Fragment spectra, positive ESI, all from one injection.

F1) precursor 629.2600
107.0493   31 C7H7O+
125.0599   3
133.0650   6 C9H9O+
147.0806   3
151.0392   100 C8H7O3+
152.0426   8
169.0498   11 C8H9O4+
187.1120   7 C13H15O+
281.1542   3
313.0917   6 C14H17O8+
Interpretation: The ion is C33H41O12+. Confidence 0.96. Observed at 2.6 min.

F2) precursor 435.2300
59.0497   5 C3H7O+
81.0702   4 C6H9+
83.0858   4 C6H11+
93.0701   5 C7H9+
95.0857   6 C7H11+
97.0648   4 C6H9O+
109.0652   4 C7H9O+
111.0807   5 C7H11O+
123.0804   5
125.0963   8 C8H13O+
137.0961   4 C9H13O+
139.0757   4 C8H11O2+
167.0705   8 C9H11O3+
205.0864   7 C12H13O3+
213.1126   5
245.1382   4
319.1522   4
435.2286   100 C26H36KO3+ (precursor)
Interpretation: The ion is C26H36KO3+. This ion alone may not settle the call. Confidence 0.94. Observed at 2.7 min.

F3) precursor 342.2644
67.0546   29 C5H7+
69.0703   28 C5H9+
71.0859   55 C5H11+
81.0701   48 C6H9+
83.0858   28 C6H11+
93.0700   38 C7H9+
95.0857   57 C7H11+
99.0805   54 C6H11O+
105.0336   60 C7H5O+
107.0856   46 C8H11+
109.1013   38 C8H13+
121.1013   32 C9H13+
123.0806   40
125.0962   43 C8H13O+
141.0913   41 C8H13O2+
149.0967   30 C10H13O+
163.0756   100 C10H11O2+
209.0604   35
Interpretation: The ion is C19H36NO4+. Confidence 0.93. Observed at 3.5 min.

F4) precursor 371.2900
57.0704   5 C4H9+
69.0703   5 C5H9+
71.0859   4 C5H11+
81.0702   8 C6H9+
83.0606   13 C4H7N2+
84.0446   21 C4H6NO+
93.0701   19 C7H9+
95.0857   9 C7H11+
97.1013   5 C7H13+
101.0712   9 C4H9N2O+
109.1014   6 C8H13+
111.0807   5 C7H11O+
129.0660   41 C5H9N2O2+
130.0502   100 C5H8NO3+
131.0536   5
147.0767   33 C5H11N2O3+
163.0758   5 C10H11O2+
242.2481   9 C15H32NO+
Interpretation: C20H39N2O4+; most likely C20H38N2O4 as [M+H]+. No structure assigned. Confidence 0.96. Observed at 4.0 min.
Chance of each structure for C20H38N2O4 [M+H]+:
  5-amino-5-oxo-2-(pentadecanoylamino)pentanoic acid, CCCCCCCCCCCCCCC(=O)NC(CCC(N)=O)C(=O)O (in silico) (0.09)
  none of these (0.91)

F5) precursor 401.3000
81.0700   8 C6H9+
83.0859   5 C6H11+
84.0446   27 C4H6NO+
93.0700   7 C7H9+
95.0856   9 C7H11+
99.0444   5 C5H7O2+
105.0336   14 C7H5O+
107.0857   5 C8H11+
109.1013   6 C8H13+
125.0962   8 C8H13O+
130.0501   100 C5H8NO3+
131.0536   5
141.0912   11 C8H13O2+
147.0764   8 C5H11N2O3+
163.0757   24 C10H11O2+
207.1379   5 C13H19O2+
225.1492   5 C13H21O3+
272.2587   7 C16H34NO2+
Interpretation: C21H41N2O5+; most likely C21H40N2O5 as [M+H]+. No structure assigned. Class: Carboxylic acids and derivatives. Confidence 0.99. Observed at 4.1 min.

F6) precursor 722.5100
57.0705   13 C4H9+
71.0859   29 C5H11+
85.1014   19 C6H13+
86.0967   5 C5H12N+
87.0443   26 C4H7O2+
89.0599   100
121.0650   15 C8H9O+
131.0705   7 C6H11O3+
133.0862   59
135.0807   4 C9H11O+
147.0807   9 C10H11O+
149.0964   6 C10H13O+
165.0913   7 C10H13O2+
177.1126   15
184.0737   52 C5H15NO4P+
247.2060   17 C17H27O+
291.2319   20 C19H31O2+
447.3484   6 C28H47O4+
Interpretation: The ion is best explained as C41H73NO7P+. Observed at 4.4 min.

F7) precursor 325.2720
57.0704   14 C4H9+
67.0547   6 C5H7+
69.0703   9 C5H9+
71.0859   7 C5H11+
81.0700   14 C6H9+
83.0856   4 C6H11+
85.0650   3 C5H9O+
85.1014   4 C6H13+
87.0441   3 C4H7O2+
95.0858   17 C7H11+
97.1013   6 C7H13+
109.1012   13 C8H13+
121.1010   7 C9H13+
135.1172   3 C10H15+
186.2219   9
307.1900   9
307.2632   7 C20H35O2+ loss of H2O
325.2722   100 C20H37O3+ (precursor)
Interpretation: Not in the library, but it fragments like FOH 18:2 offset by +58.0055 = +C2H2O2. (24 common, 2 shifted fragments) Ion C20H37O3+, neutral C20H36O3. The formula is firmer than the structure. Observed at 5.1 min.

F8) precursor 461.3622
57.0704   13 C4H9+
69.0704   8 C5H9+
71.0858   9 C5H11+
81.0701   12 C6H9+
83.0856   10 C6H11+
87.0440   8 C4H7O2+
95.0855   26 C7H11+
97.1015   8 C7H13+
109.1013   21 C8H13+
111.1170   9 C8H15+
119.0857   22 C9H11+
151.0757   9 C9H11O2+
249.1855   6 C16H25O2+
387.1758   6
401.3437   7 C27H45O2+ loss of C2H4O2
415.3557   20 C28H47O2+ loss of CH2O2
443.3489   7
461.3609   100 C29H49O4+ (precursor)
Interpretation: Tentative composition C29H49O4+. Confidence 0.79. Observed at 5.6 min.

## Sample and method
Organism or sample type: Homo sapiens
MS platform: Q Exactive
Study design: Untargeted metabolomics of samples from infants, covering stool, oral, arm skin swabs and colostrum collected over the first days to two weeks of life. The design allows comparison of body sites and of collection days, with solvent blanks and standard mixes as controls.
Material: arm skin swab
Time: day 8
Method: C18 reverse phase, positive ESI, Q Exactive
Extract: ethanol-water (9:1)
MassIVE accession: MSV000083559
